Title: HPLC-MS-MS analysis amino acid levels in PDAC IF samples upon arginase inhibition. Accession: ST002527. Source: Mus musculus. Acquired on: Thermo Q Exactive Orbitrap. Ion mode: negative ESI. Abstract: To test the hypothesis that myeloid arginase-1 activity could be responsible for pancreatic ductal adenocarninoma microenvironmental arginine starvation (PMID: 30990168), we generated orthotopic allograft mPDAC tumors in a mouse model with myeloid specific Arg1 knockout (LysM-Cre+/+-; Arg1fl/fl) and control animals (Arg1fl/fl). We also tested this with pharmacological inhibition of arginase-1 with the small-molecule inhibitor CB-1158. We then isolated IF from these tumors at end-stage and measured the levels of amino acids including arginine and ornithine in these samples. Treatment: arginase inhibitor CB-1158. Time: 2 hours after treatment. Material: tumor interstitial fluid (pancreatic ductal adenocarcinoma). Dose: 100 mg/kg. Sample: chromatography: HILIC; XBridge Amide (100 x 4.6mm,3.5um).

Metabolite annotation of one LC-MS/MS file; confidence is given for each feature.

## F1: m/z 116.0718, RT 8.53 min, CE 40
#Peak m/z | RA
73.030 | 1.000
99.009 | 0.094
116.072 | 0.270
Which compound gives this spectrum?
The ion is C5H10NO2-. Class: Carboxylic acids and derivatives.
Annotated peaks: 116.072 = C5H10NO2- precursor | 73.030 = C3H5O2-

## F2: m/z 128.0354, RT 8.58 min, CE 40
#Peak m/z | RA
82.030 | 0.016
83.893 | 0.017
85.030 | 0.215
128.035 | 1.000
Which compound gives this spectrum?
The ion is C5H6NO3-.
Annotated peaks: 128.035 = C5H6NO3- precursor | 85.030 = C4H5O2- | 82.030 = C4H4NO-

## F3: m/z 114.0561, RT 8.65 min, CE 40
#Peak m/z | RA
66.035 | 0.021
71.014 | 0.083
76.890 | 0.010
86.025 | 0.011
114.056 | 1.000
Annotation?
C5H8NO2-; most likely C5H9NO2 as [M-H]-. No structure assigned.
Candidates for C5H9NO2 [M-H]-, with the chance of each: 3-aminocyclobutane-1-carboxylic acid, NC1CC(C(=O)O)C1, p=0.10 | 4-methylazetidine-2-carboxylic acid, CC1CC(C(=O)O)N1, p=0.05 | 1-methylazetidine-2-carboxylic acid, CN1CCC1C(=O)O, p=0.04 | 2-aminocyclobutane-1-carboxylic acid, NC1CCC1C(=O)O, p=0.04 | something else, p=0.77
Annotated peaks: 114.056 = C5H8NO2- precursor | 86.025 = C3H4NO2- | 71.014 = C3H3O2- | 66.035 = C4H4N-

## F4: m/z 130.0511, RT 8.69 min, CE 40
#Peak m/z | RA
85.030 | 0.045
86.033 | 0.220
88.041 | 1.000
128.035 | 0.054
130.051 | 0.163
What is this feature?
The ion is C5H8NO3-. Class: Carboxylic acids and derivatives.
Annotated peaks: 130.051 = C5H8NO3- precursor | 88.041 = C3H6NO2- | 85.030 = C4H5O2-

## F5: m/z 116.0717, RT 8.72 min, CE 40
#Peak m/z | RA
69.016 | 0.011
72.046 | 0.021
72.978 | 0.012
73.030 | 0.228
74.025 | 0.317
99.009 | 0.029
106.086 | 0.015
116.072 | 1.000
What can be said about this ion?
The ion is C5H10NO2-. Class: Carboxylic acids and derivatives.
Annotated peaks: 116.072 = C5H10NO2- precursor | 74.025 = C2H4NO2- | 73.030 = C3H5O2- | 72.046 = C3H6NO-

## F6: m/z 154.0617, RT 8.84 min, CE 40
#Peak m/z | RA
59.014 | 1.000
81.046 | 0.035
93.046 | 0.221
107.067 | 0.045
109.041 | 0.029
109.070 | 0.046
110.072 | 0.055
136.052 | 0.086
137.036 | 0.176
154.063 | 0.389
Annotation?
The ion is C6H8N3O2-. Class: Carboxylic acids and derivatives.
Annotated peaks: 154.063 = C6H8N3O2- precursor | 137.036 = C6H5N2O2- | 136.052 = C6H6N3O- | 110.072 = C5H8N3- | 93.046 = C5H5N2- | 59.014 = C2H3O2-

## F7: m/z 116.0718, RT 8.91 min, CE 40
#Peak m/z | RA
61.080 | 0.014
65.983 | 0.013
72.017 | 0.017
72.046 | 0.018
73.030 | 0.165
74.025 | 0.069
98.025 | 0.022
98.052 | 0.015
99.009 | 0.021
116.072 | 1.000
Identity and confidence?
The ion is C5H10NO2-. Class: Carboxylic acids and derivatives.
Annotated peaks: 116.072 = C5H10NO2- precursor | 74.025 = C2H4NO2- | 73.030 = C3H5O2- | 72.046 = C3H6NO-

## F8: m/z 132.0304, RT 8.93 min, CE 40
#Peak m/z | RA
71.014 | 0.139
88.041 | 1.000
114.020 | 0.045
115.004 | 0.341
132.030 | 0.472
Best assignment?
[M-H]- of C4H7NO4: Aspartic acid, NC(CC(=O)O)C(=O)O. Class: Carboxylic acids and derivatives.
Candidates for C4H7NO4 [M-H]-, with the chance of each: Aspartic acid, NC(CC(=O)O)C(=O)O, p=0.97 | something else, p=0.03
Annotated peaks: 132.030 = C4H6NO4- precursor | 115.004 = C4H3O4- | 114.020 = C4H4NO3- | 88.041 = C3H6NO2- | 71.014 = C3H3O2-

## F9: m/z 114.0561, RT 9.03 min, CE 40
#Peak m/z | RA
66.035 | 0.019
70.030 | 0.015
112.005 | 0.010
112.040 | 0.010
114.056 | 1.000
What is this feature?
The ion is C5H8NO2-.
Candidates for C5H9NO2 [M-H]-, with the chance of each: 1-[(Z)-3-iminoprop-1-enoxy]ethanol, CC(O)OC=CC=N, p=0.07 | 2-methyloxetane-3-carboxamide, CC1OCC1C(N)=O, p=0.03 | something else, p=0.90
Annotated peaks: 114.056 = C5H8NO2- precursor | 70.030 = C3H4NO- | 66.035 = C4H4N-

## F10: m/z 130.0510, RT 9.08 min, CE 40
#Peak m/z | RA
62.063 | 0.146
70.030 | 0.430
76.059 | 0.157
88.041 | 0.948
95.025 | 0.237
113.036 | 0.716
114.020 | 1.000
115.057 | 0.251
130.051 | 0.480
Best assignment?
The ion is C5H8NO3-. Class: Carboxylic acids and derivatives.
Annotated peaks: 130.051 = C5H8NO3- precursor | 114.020 = C4H4NO3- | 88.041 = C3H6NO2- | 70.030 = C3H4NO-

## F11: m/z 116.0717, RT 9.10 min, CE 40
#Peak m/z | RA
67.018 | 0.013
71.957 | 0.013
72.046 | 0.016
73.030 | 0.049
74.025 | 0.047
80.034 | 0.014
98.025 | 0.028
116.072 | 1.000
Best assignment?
The ion is C5H10NO2-. Class: Carboxylic acids and derivatives.
Annotated peaks: 116.072 = C5H10NO2- precursor | 74.025 = C2H4NO2- | 73.030 = C3H5O2- | 72.046 = C3H6NO-

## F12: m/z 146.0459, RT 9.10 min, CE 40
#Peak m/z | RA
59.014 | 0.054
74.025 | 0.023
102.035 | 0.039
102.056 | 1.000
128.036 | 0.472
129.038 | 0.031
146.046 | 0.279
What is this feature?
[M-H]- of C5H9NO4: glutamic acid, NC(CCC(=O)O)C(=O)O. Class: Carboxylic acids and derivatives.
Candidates for C5H9NO4 [M-H]-, with the chance of each: glutamic acid, NC(CCC(=O)O)C(=O)O, p=0.95 | something else, p=0.05
Annotated peaks: 146.046 = C5H8NO4- precursor | 128.036 = C5H6NO3- | 102.056 = C4H8NO2- | 59.014 = C2H3O2- acetate or sugar cross-ring ion

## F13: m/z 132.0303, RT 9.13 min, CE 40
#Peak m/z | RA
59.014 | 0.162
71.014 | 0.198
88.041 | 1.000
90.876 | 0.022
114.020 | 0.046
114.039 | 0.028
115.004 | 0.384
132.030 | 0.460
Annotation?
[M-H]- of C4H7NO4: Aspartic acid, NC(CC(=O)O)C(=O)O. Class: Carboxylic acids and derivatives.
Candidates for C4H7NO4 [M-H]-, with the chance of each: Aspartic acid, NC(CC(=O)O)C(=O)O, p=0.96 | something else, p=0.04
Annotated peaks: 132.030 = C4H6NO4- precursor | 115.004 = C4H3O4- | 114.020 = C4H4NO3- | 88.041 = C3H6NO2- | 71.014 = C3H3O2- | 59.014 = C2H3O2- acetate or sugar cross-ring ion

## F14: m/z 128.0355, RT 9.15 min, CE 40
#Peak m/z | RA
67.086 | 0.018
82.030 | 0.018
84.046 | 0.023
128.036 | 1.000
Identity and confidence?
The ion is C5H6NO3-.
Annotated peaks: 128.036 = C5H6NO3- precursor | 84.046 = C4H6NO- | 82.030 = C4H4NO-

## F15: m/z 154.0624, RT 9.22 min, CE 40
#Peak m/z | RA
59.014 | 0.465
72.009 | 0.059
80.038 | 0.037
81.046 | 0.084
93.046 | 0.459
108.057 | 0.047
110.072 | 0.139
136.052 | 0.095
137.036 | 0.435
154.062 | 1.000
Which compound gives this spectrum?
The ion is C6H8N3O2-. Class: Carboxylic acids and derivatives.
Annotated peaks: 154.062 = C6H8N3O2- precursor | 137.036 = C6H5N2O2- | 136.052 = C6H6N3O- | 110.072 = C5H8N3- | 108.057 = C5H6N3- | 93.046 = C5H5N2- | 81.046 = C4H5N2- | 72.009 = C2H2NO2- | 59.014 = C2H3O2-

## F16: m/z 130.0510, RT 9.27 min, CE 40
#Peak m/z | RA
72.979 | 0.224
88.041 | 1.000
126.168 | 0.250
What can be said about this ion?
The ion is C5H8NO3-.
Annotated peaks: 88.041 = C3H6NO2-

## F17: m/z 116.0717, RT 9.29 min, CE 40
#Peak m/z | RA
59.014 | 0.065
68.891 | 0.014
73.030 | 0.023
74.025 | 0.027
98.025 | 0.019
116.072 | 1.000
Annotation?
The ion is C5H10NO2-. Class: Carboxylic acids and derivatives.
Annotated peaks: 116.072 = C5H10NO2- precursor | 74.025 = C2H4NO2- | 73.030 = C3H5O2- | 59.014 = C2H3O2-

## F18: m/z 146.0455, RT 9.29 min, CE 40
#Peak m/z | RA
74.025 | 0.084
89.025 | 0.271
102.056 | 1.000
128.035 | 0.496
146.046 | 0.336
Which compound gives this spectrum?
[M-H]- of C5H9NO4: glutamic acid, NC(CCC(=O)O)C(=O)O. Class: Carboxylic acids and derivatives.
Candidates for C5H9NO4 [M-H]-, with the chance of each: glutamic acid, NC(CCC(=O)O)C(=O)O, p=0.93 | something else, p=0.07
Annotated peaks: 146.046 = C5H8NO4- precursor | 128.035 = C5H6NO3- | 102.056 = C4H8NO2- | 89.025 = C3H5O3- | 74.025 = C2H4NO2- glycinate

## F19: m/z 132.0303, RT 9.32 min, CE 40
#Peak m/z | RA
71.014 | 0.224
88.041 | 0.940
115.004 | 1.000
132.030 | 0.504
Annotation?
[M-H]- of C4H7NO4: Aspartic acid, NC(CC(=O)O)C(=O)O. Class: Carboxylic acids and derivatives.
Candidates for C4H7NO4 [M-H]-, with the chance of each: Aspartic acid, NC(CC(=O)O)C(=O)O, p=0.94 | something else, p=0.06
Annotated peaks: 132.030 = C4H6NO4- precursor | 115.004 = C4H3O4- | 88.041 = C3H6NO2- | 71.014 = C3H3O2-

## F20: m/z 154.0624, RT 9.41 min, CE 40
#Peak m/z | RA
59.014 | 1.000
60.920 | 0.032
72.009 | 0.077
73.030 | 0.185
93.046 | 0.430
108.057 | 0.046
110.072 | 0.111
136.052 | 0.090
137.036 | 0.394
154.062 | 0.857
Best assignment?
The ion is C6H8N3O2-. Class: Carboxylic acids and derivatives.
Annotated peaks: 154.062 = C6H8N3O2- precursor | 137.036 = C6H5N2O2- | 136.052 = C6H6N3O- | 110.072 = C5H8N3- | 108.057 = C5H6N3- | 93.046 = C5H5N2- | 73.030 = C3H5O2- | 72.009 = C2H2NO2- | 59.014 = C2H3O2-
